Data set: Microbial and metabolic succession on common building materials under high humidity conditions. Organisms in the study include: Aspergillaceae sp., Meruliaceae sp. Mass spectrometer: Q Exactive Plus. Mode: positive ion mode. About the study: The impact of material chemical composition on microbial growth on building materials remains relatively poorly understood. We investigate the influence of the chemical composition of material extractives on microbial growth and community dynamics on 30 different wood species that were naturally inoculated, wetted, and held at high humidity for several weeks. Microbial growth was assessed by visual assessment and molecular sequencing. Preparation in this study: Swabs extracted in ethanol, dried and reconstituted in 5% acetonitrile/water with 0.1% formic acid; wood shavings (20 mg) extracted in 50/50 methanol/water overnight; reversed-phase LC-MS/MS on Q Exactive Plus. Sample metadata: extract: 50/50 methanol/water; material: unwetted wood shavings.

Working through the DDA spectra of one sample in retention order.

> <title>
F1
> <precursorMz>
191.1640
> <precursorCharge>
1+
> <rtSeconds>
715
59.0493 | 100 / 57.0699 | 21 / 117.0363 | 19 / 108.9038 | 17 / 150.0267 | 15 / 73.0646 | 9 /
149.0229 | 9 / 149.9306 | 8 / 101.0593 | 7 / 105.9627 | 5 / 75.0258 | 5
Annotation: Likely formula C10H22O3 ([M+H]+, ion C10H23O3+). Likely class: Organooxygen compounds.
Annotated peaks: 57.0699 = C4H9+; 59.0493 = C3H7O+; 73.0646 = C4H9O+; 101.0593 = C5H9O2+ (loss of C5H14O)
Possible structures for C10H22O3 [M+H]+ (probability): 0.17 1-(1-butoxypropan-2-yloxy)propan-2-ol, CCCCOCC(C)OCC(C)O; 0.03 3-(3-butoxypropoxy)propan-1-ol, CCCCOCCCOCCCO (in silico); 0.80 none of these

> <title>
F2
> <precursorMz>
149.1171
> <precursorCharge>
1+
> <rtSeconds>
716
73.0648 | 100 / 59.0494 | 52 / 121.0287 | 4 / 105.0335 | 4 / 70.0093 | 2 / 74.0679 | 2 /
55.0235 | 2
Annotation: Likely formula C7H16O3 ([M+H]+, ion C7H17O3+). Likely class: Organooxygen compounds.
Annotated peaks: 59.0494 = C3H7O+ (loss of C4H10O2); 73.0648 = C4H9O+ (loss of C3H8O2)

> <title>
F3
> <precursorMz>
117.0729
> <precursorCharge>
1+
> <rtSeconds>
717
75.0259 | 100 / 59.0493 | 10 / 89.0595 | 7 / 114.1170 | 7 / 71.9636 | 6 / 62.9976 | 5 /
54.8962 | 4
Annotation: Composition C6H13S+; not identified further. Another ion of the same compound would help confirm this.
Annotated peaks: 75.0259 = C3H7S+ (loss of C3H6)

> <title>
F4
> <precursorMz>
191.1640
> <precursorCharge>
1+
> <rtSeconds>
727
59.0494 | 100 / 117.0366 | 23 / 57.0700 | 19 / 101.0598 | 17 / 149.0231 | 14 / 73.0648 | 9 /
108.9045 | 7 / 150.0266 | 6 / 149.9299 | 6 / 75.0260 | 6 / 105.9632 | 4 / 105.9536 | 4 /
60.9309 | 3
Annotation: Likely formula C10H22O3 ([M+H]+, ion C10H23O3+).
Annotated peaks: 57.0700 = C4H9+; 59.0494 = C3H7O+; 73.0648 = C4H9O+; 101.0598 = C5H9O2+ (loss of C5H14O)
Possible structures for C10H22O3 [M+H]+ (probability): 0.17 1-(1-butoxypropan-2-yloxy)propan-2-ol, CCCCOCC(C)OCC(C)O; 0.03 3-(3-butoxypropoxy)propan-1-ol, CCCCOCCCOCCCO (in silico); 0.80 none of these

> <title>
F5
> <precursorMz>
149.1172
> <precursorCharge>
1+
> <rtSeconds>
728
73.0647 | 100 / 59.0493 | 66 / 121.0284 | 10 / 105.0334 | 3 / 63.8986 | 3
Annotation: Likely formula C7H16O3 ([M+H]+, ion C7H17O3+).
Annotated peaks: 59.0493 = C3H7O+ (loss of C4H10O2); 73.0647 = C4H9O+ (loss of C3H8O2)
Possible structures for C7H16O3 [M+H]+ (probability): 0.21 1-(1-methoxypropan-2-yloxy)propan-2-ol, COCC(C)OCC(C)O; 0.03 2-(2-methoxypropoxy)propan-1-ol, COC(C)COC(C)CO; 0.76 none of these

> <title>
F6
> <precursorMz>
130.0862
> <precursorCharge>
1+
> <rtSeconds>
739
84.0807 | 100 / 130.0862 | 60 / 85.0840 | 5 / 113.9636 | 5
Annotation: Likely formula C6H11NO2 ([M+H]+, ion C6H12NO2+).
Annotated peaks: 84.0807 = C5H10N+ (loss of CH2O2); 130.0862 = precursor

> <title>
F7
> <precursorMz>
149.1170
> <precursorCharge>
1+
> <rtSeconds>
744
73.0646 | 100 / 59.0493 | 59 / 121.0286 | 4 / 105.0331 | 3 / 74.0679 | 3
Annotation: Likely formula C7H16O3 ([M+H]+, ion C7H17O3+).
Annotated peaks: 59.0493 = C3H7O+ (loss of C4H10O2); 73.0646 = C4H9O+ (loss of C3H8O2)

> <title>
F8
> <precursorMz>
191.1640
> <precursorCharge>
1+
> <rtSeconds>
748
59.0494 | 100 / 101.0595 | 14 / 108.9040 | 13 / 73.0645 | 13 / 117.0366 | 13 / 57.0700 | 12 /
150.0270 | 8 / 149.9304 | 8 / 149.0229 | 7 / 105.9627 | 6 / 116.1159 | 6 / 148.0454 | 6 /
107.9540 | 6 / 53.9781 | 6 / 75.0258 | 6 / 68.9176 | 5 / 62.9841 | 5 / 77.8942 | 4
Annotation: Likely formula C10H22O3 ([M+H]+, ion C10H23O3+).
Annotated peaks: 57.0700 = C4H9+; 59.0494 = C3H7O+; 73.0645 = C4H9O+; 101.0595 = C5H9O2+ (loss of C5H14O)
Possible structures for C10H22O3 [M+H]+ (probability): 0.17 1-(1-butoxypropan-2-yloxy)propan-2-ol, CCCCOCC(C)OCC(C)O; 0.03 3-(3-butoxypropoxy)propan-1-ol, CCCCOCCCOCCCO (in silico); 0.80 none of these
